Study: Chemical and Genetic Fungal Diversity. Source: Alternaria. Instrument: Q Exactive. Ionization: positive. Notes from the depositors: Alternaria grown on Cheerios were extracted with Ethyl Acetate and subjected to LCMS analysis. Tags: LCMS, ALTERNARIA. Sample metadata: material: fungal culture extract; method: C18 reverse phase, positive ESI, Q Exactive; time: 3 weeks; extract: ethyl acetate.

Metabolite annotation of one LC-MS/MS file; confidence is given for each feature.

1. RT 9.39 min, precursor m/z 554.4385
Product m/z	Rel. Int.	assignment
67.054	236	C5H7+
69.070	212	C5H9+
81.070	253	C6H9+
93.070	261	C7H9+
95.085	315	C7H11+
135.116	570	C10H15+
153.127	221	C10H17O+
170.153	440	C10H20NO+
181.122	294	C11H17O2+
255.158	724	C14H23O4+
270.278	267	C17H36NO+
311.293	257	C20H39O2+
339.288	999	C21H39O3+
519.403	754	C32H55O5+ loss of H2O + NH3
The ion is C32H60NO6+. Class: Glycerolipids.

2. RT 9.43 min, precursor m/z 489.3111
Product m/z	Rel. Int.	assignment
57.070	142	C4H9+
265.062	501	C13H14O4P+
266.065	39
311.293	32
321.124	738	C17H22O4P+
322.128	68
377.186	999	C21H30O4P+
378.190	121
433.249	261	C25H38O4P+ loss of C4H8
434.252	42
489.311	61	C29H46O4P+ (precursor)
Ion C29H46O4P+, likely [M+H]+ of C29H45O4P; structure open. Class: Organic phosphoric acids and derivatives.
Ranked candidates for C29H45O4P [M+H]+: 0.30 bis(2,4-ditert-butylphenyl) methyl phosphate, COP(=O)(Oc1ccc(C(C)(C)C)cc1C(C)(C)C)Oc1ccc(C(C)(C)C)cc1C(C)(C)C; 0.08 Cc1cc(C(C)(C)C)c(OP(=O)(O)Oc2ccc(C(C)(C)C)cc2C(C)(C)C)c(C(C)(C)C)c1 (in silico); 0.62 none of these

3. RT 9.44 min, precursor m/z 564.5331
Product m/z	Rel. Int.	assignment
62.060	616	C2H8NO+
282.278	999	C18H36NO+
283.285	86
300.289	199	C18H38NO2+
301.292	23
308.294	980	C20H38NO+
309.301	92
326.304	194	C20H40NO2+
327.308	25
Ion C36H70NO3+, likely [M+H]+ of C36H69NO3; structure open. Class: Fatty Acyls.
Ranked candidates for C36H69NO3 [M+H]+: 0.19 N-hexadecanoyl-N-(2-hydroxyethyl)octadec-9-enamide, CCCCCCCCC=CCCCCCCCC(=O)N(CCO)C(=O)CCCCCCCCCCCCCCC; 0.10 CCCCCCCCC=CCCCCCCCC(=O)NCCOC(=O)CCCCCCCCCCCCCCC (in silico); 0.07 CCCCCCCCC=CCCCCCCCC(=O)OCCNC(=O)CCCCCCCCCCCCCCC (in silico); 0.64 none of these

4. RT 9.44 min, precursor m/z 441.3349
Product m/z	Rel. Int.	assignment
69.070	312	C5H9+
81.070	606	C6H9+
93.070	138	C7H9+
95.085	378	C7H11+
107.085	186	C8H11+
109.101	272	C8H13+
121.101	210
123.117	163	C9H15+
135.116	200	C10H15+
149.132	163	C11H17+
163.075	131	C10H11O2+
165.091	999	C10H13O2+
205.122	152	C13H17O2+
226.252	144
Ion C29H45O3+, likely [M+H]+ of C29H44O3; structure open. Class: Prenol lipids.
Ranked candidates for C29H44O3 [M+H]+: 0.41 Vatiquinone, CC(C)=CCCC(C)=CCCC(C)=CCCC(C)(O)CCC1=C(C)C(=O)C(C)=C(C)C1=O; 0.13 13'-hydroxy-alpha-tocotrienol, CC(=CCCC(C)=CCCC(C)=CCCC1(C)CCc2c(C)c(O)c(C)c(C)c2O1)CO; 0.06 CC(C)=CCCC(C)=CCCC(C)=CCCC1(C)CCc2c(CO)c(O)c(C)c(C)c2O1; 0.40 none of these

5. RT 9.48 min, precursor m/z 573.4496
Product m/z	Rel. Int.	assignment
67.054	521	C5H7+
71.085	177	C5H11+
81.070	761	C6H9+
93.070	195	C7H9+
95.085	621	C7H11+
99.080	179	C6H11O+
109.101	413	C8H13+
123.117	288	C9H15+
151.111	182	C10H15O+
161.132	170	C12H17+
179.143	231	C12H19O+
277.215	999	C18H29O2+
279.231	171	C18H31O2+
295.226	210	C18H31O3+
Best ion formula, uncertain: C36H61O5+.

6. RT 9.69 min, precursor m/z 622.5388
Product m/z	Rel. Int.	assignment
62.060	114	C2H8NO+
67.054	299	C5H7+
69.070	118	C5H9+
70.073	190
81.070	429	C6H9+
83.085	115	C6H11+
95.085	999	C7H11+
109.101	308	C8H13+
113.096	682	C7H13O+
123.117	283	C9H15+
137.132	145	C10H17+
279.231	580	C18H31O2+
297.242	357	C18H33O3+
308.294	319	C20H38NO+
The ion is C38H72NO5+.

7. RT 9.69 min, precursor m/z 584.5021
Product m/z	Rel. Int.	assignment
62.060	542	C2H8NO+
69.070	67	C5H9+
81.070	108	C6H9+
95.085	89	C7H11+
109.101	66	C8H13+
177.088	208
207.099	116
304.263	251	C20H34NO+
306.278	999	C20H36NO+
307.283	90
322.273	78	C20H36NO2+
324.288	208	C20H38NO2+
566.490	65	C38H64NO2+ loss of H2O
584.501	805	C38H66NO3+ (precursor)
Best ion formula, uncertain: C38H66NO3+.
Ranked candidates for C38H65NO3 [M+H]+: 0.10 CCC=CCC=CCC=CCCCCCCCC(=O)OCCNC(=O)CCCCCCCC=CCC=CCCCCC (in silico); 0.05 CCC=CCC=CCC=CCCCCCCCC(=O)N(CCO)C(=O)CCCCCCCC=CCC=CCCCCC (in silico); 0.85 none of these

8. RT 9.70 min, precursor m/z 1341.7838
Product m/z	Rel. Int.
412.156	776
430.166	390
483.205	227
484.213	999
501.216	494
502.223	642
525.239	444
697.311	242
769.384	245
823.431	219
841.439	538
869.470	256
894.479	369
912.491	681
No confident match or formula.

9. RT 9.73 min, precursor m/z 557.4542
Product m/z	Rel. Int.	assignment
67.054	690	C5H7+
69.070	163	C5H9+
81.070	999	C6H9+
83.085	133	C6H11+
93.070	180	C7H9+
95.085	919	C7H11+
107.085	154	C8H11+
109.101	533	C8H13+
121.101	182
123.116	337	C9H15+
135.116	172	C10H15+
137.132	171	C10H17+
279.231	446	C18H31O2+
557.454	311	C36H61O4+ (precursor)
The ion is C36H61O4+. Class: Fatty Acyls.

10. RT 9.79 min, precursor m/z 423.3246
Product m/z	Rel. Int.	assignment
69.070	73	C5H9+
81.070	179	C6H9+
93.070	51	C7H9+
95.085	126	C7H11+
109.101	139	C8H13+
121.101	62
123.116	56	C9H15+
135.117	62	C10H15+
149.132	64	C11H17+
165.091	999	C10H13O2+
203.179	80	C15H23+
205.122	231	C13H17O2+
217.122	52	C14H17O2+
423.323	168	C29H43O2+ (precursor)
The ion is C29H43O2+. Class: Prenol lipids.
Ranked candidates: 0.30 Vatiquinone, CC(C)=CCCC(C)=CCCC(C)=CCCC(C)(O)CCC1=C(C)C(=O)C(C)=C(C)C1=O as [M+H-H2O]+; 0.10 CC(C)=CCCC(C)=CC=CC(C)=CCCC1(C)CCc2c(C)c(O)c(C)c(C)c2O1 as [M+H]+; 0.60 none of these

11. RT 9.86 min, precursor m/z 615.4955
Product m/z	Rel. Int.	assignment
67.054	347	C5H7+
69.070	237	C5H9+
81.070	514	C6H9+
83.085	206	C6H11+
93.070	263	C7H9+
95.085	465	C7H11+
107.085	200	C8H11+
109.101	281	C8H13+
119.085	158	C9H11+
121.101	229
133.101	181	C10H13+
135.117	187	C10H15+
306.278	174
615.496	999	C39H67O5+ (precursor)
Ion C39H67O5+, likely [M+H]+ of C39H66O5; structure open. Class: Glycerolipids.

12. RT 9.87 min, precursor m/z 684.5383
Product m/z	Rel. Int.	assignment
60.044	665	C2H6NO+
67.054	566	C5H7+
69.070	267	C5H9+
81.070	310	C6H9+
95.085	253	C7H11+
109.101	999	C8H13+
110.104	249
173.117	317	C9H17O3+
264.268	416	C18H34N+
282.278	679	C18H36NO+
384.245	400
494.393	630
506.348	335
666.637	557
Level 3: HexCer 18:1;O2/15:1 | C39H73NO8 | [M+H]+.

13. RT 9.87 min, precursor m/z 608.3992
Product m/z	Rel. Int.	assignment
58.065	205	C3H8N+
86.060	118	C4H8NO+
100.112	242	C6H14N+
114.055	628	C5H8NO2+
157.097	441	C7H13N2O2+
175.107	147	C7H15N2O3+
194.117	999	C11H16NO2+
213.159	172	C11H21N2O2+
271.164	172	C13H23N2O4+
368.255	171
453.306	911	C23H41N4O5+
481.301	988	C24H41N4O6+
482.304	120
608.400	480	C31H54N5O7+ (precursor)
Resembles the [M+H]+ spectrum of Destruxin B (CCC(C)C1NC(=O)C2CCCN2C(=O)C(CC(C)C)OC(=O)CCNC(=O)C(C)N(C)C(=O)C(C(C)C)N(C)C1=O, m/z 594.3861); the precursor differs by +CH2. Likely C31H53N5O7, observed as [M+H]+. Treat the relationship as a lead only.

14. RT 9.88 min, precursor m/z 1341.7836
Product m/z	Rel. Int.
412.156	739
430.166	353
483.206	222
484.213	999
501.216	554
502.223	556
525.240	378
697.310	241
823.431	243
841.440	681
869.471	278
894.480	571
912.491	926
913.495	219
No confident match or formula.

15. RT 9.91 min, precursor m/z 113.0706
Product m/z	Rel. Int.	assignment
54.034	110	C3H4N+ loss of C2H5NO
69.033	311	C4H5O+ loss of CH4N2
69.070	26
70.065	84	C4H8N+ loss of HNCO
71.060	29
72.081	45
79.054	42
83.060	999	C4H7N2+ loss of CH2O
84.063	34
95.060	42	C5H7N2+ loss of H2O
96.080	90
113.071	92	C5H9N2O+ (precursor)
Ion C5H9N2O+, likely [M+H]+ of C5H8N2O; structure open.
Ranked candidates for C5H8N2O [M+H]+: 0.28 2H-pyrimidin-1-ylmethanol, OCN1C=CC=NC1; 0.72 none of these

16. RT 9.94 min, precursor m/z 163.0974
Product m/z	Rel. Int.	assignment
54.034	480	C3H4N+
81.045	521	C4H5N2+ loss of C4H6N2
82.052	552
95.060	81	C5H7N2+ loss of C3H4N2
107.085	39
120.055	32
121.064	96	C6H7N3+•
122.071	933	C6H8N3+ loss of C2H3N
123.079	510	C6H9N3+•
135.080	31
135.104	48
136.086	253	C7H10N3+ loss of HCN
140.082	284
163.097	999	C8H11N4+ (precursor)
The ion is C8H11N4+.

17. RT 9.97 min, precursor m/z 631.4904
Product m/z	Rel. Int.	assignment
67.054	536	C5H7+
71.085	775	C5H11+
81.070	752	C6H9+
93.070	495	C7H9+
95.085	601	C7H11+
99.080	666	C6H11O+
107.085	374	C8H11+
161.132	389	C12H17+
179.143	533	C12H19O+
277.215	999	C18H29O2+
293.210	579	C18H29O3+
337.273	435	C21H37O3+
351.252	527	C21H35O4+
613.480	667	C39H65O5+ loss of H2O
The ion is C39H67O6+. Class: Glycerolipids.

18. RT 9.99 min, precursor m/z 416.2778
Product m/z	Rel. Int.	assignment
58.065	720	C3H8N+
119.085	172	C9H11+
134.096	578	C9H12N+
143.081	323
151.075	153	C9H11O2+
156.102	294	C8H14NO2+
168.101	330	C9H14NO2+
200.091	999	C9H14NO4+
214.107	208	C10H16NO4+
312.170	256
326.210	154	C21H28NO2+ loss of C4H10O2
380.257	154	C25H34NO2+ loss of 2 H2O
398.267	859	C25H36NO3+ loss of H2O
399.271	154
Ion C25H38NO4+, likely [M+H]+ of C25H37NO4; structure open.
Ranked candidates for C25H37NO4 [M+H]+: 0.27 CC1CC(C)C2C(C=CC(C3(C)OC3C)C2C(=O)C2=C(O)C(C(C)C)N(C)C2=O)C1; 0.73 none of these

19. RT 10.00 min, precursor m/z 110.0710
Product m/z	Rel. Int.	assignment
55.054	7	C4H7+ loss of CHN3
56.050	10	C3H6N+ loss of C2H2N2
67.054	8
68.049	68	C4H6N+ loss of CH2N2
69.045	163	C3H5N2+ loss of C2H3N
70.065	81	C4H8N+ loss of CN2
81.045	11	C4H5N2+ loss of CH3N
82.065	13
83.060	40	C4H7N2+ loss of HCN
87.004	16
88.004	11
93.045	24	C5H5N2+ loss of NH3
94.065	12
110.071	999	C5H8N3+ (precursor)
The ion is C5H8N3+.

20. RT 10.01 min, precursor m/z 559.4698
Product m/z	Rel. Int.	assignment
55.054	157	C4H7+
67.054	631	C5H7+
69.070	276	C5H9+
81.070	999	C6H9+
83.085	304	C6H11+
93.070	176	C7H9+
95.085	835	C7H11+
97.101	216	C7H13+
107.085	163	C8H11+
109.101	504	C8H13+
121.101	190
123.116	300	C9H15+
135.117	155	C10H15+
559.470	238	C36H63O4+ (precursor)
Best ion formula, uncertain: C36H63O4+.

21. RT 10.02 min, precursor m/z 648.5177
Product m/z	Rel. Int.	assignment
67.054	734	C5H7+
69.070	368	C5H9+
79.054	315	C6H7+
81.070	872	C6H9+
93.070	564	C7H9+
95.085	805	C7H11+
107.085	445	C8H11+
109.101	475	C8H13+
121.101	375
133.101	296	C10H13+
135.117	373	C10H15+
277.215	472	C18H29O2+
337.272	999	C21H37O3+
613.480	654	C39H65O5+ loss of H2O + NH3
The ion is C39H70NO6+.

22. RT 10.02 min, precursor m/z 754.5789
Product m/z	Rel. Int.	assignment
69.070	148	C5H9+
81.070	152	C6H9+
83.085	128	C6H11+
95.085	166	C7H11+
97.101	119	C7H13+
109.101	108	C8H13+
259.241	179	C19H31+
276.268	999	C19H34N+
280.263	453	C18H34NO+
376.320	118	C24H42NO2+
510.502	125	C36H64N+
538.497	303
556.506	282	C37H66NO2+
574.517	147	C37H68NO3+
Ion C43H80NO9+, likely [M+H]+ of C43H79NO9; structure open.

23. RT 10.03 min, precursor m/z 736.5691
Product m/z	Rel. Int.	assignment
69.070	149	C5H9+
81.070	170	C6H9+
83.085	123	C6H11+
95.085	156	C7H11+
97.101	98	C7H13+
109.101	105	C8H13+
133.101	97	C10H13+
259.241	152	C19H31+
276.268	999	C19H34N+
277.272	112
280.263	387	C18H34NO+
510.502	118	C36H64N+
538.497	290	C37H64NO+
556.507	197	C37H66NO2+
Ion C43H78NO8+, likely [M+H]+ of C43H77NO8; structure open.

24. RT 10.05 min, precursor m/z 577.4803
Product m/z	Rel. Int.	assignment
55.054	211	C4H7+
57.070	481	C4H9+
67.054	607	C5H7+
69.070	490	C5H9+
71.085	441	C5H11+
81.070	925	C6H9+
83.085	502	C6H11+
85.101	237	C6H13+
95.085	999	C7H11+
97.101	440	C7H13+
109.101	602	C8H13+
121.101	234
123.116	292	C9H15+
279.231	230	C18H31O2+
Best ion formula, uncertain: C36H65O5+. This ion alone may not settle the call.

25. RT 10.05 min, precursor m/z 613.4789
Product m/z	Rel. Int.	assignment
67.054	475	C5H7+
69.070	258	C5H9+
79.054	219	C6H7+
81.070	570	C6H9+
93.070	357	C7H9+
95.049	216	C6H7O+
95.085	377	C7H11+
107.085	278	C8H11+
109.101	237	C8H13+
133.101	209	C10H13+
147.116	193	C11H15+
151.111	382	C10H15O+
277.215	999	C18H29O2+
613.476	607	C39H65O5+ (precursor)
Formula C39H64O5 ([M+H]+), rings plus double bonds: 8. No structure assigned. May be an in-source fragment of 21.

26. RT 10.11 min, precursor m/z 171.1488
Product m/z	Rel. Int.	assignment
55.054	25
72.044	384	C3H6NO+ loss of C6H13N
72.081	14
83.085	91	C6H11+ loss of C3H8N2O
89.071	687	C3H9N2O+ loss of C6H10
100.112	119	C6H14N+ loss of C3H5NO
171.149	999	C9H19N2O+ (precursor)
Ion C9H19N2O+, likely [M+H]+ of C9H18N2O; structure open.
Ranked candidates for C9H18N2O [M+H]+: 0.28 3-Cyclohexyl-1,1-dimethylurea, CN(C)C(=O)NC1CCCCC1; 0.72 none of these

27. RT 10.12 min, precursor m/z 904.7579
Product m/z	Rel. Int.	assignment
67.054	701	C5H7+
69.070	298	C5H9+
81.070	981	C6H9+
83.085	301	C6H11+
93.070	351	C7H9+
95.085	999	C7H11+
109.101	599	C8H13+
121.101	287
123.116	320	C9H15+
259.205	303	C18H27O+
277.215	329	C18H29O2+
279.231	284	C18H31O2+
575.501	481	C37H67O4+
613.480	309
Best ion formula, uncertain: C55H102NO8+.

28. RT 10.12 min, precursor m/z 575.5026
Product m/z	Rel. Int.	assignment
57.070	596	C4H9+
67.054	641	C5H7+
69.070	288	C5H9+
71.085	559	C5H11+
81.070	997	C6H9+
83.085	321	C6H11+
85.101	321	C6H13+
93.070	182	C7H9+
95.085	999	C7H11+
97.101	209	C7H13+
109.101	472	C8H13+
123.117	286	C9H15+
263.236	156	C18H31O+
575.503	820	C37H67O4+ (precursor)
The ion is C37H67O4+. Class: Glycerolipids.

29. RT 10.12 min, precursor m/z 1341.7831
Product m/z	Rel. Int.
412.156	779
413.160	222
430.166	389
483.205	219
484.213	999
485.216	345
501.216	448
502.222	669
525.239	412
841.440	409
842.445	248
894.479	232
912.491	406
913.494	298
No confident match or formula.

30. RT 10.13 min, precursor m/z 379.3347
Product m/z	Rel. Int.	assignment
57.070	190	C4H9+
69.070	999	C5H9+
81.070	117	C6H9+
83.085	276	C6H11+
95.085	110	C7H11+
107.085	81	C8H11+
109.101	70	C8H13+
125.132	88	C9H17+
145.101	157	C11H13+
147.117	83	C11H15+
157.101	72	C12H13+
159.116	181	C12H15+
253.194	75	C19H25+
379.334	133	C28H43+ (precursor)
The ion is C28H43+. Class: Steroids and steroid derivatives.
Ranked candidates: 0.26 Ergosterol, CC(C)C(C)C=CC(C)C1CCC2C3=CC=C4CC(O)CCC4(C)C3CCC21C as [M+H-H2O]+; 0.08 CC(C)C(C)C=CC(C)C1CCC2C3C(O)C=C4CC(O)CCC4(C)C3CCC12C as [M+H-2H2O]+; 0.04 CC1=C(C=CC2=CCCC3(C)C2CCC3C(C)C=CC(C)C(C)C)CC(O)CC1 as [M+H-H2O]+; 0.03 ergosta-7,22-diene-3beta,6beta-diol, CC(C)C(C)C=CC(C)C1CCC2C3=CC(O)C4CC(O)CCC4(C)C3CCC21C as [M+H-2H2O]+; 0.59 none of these
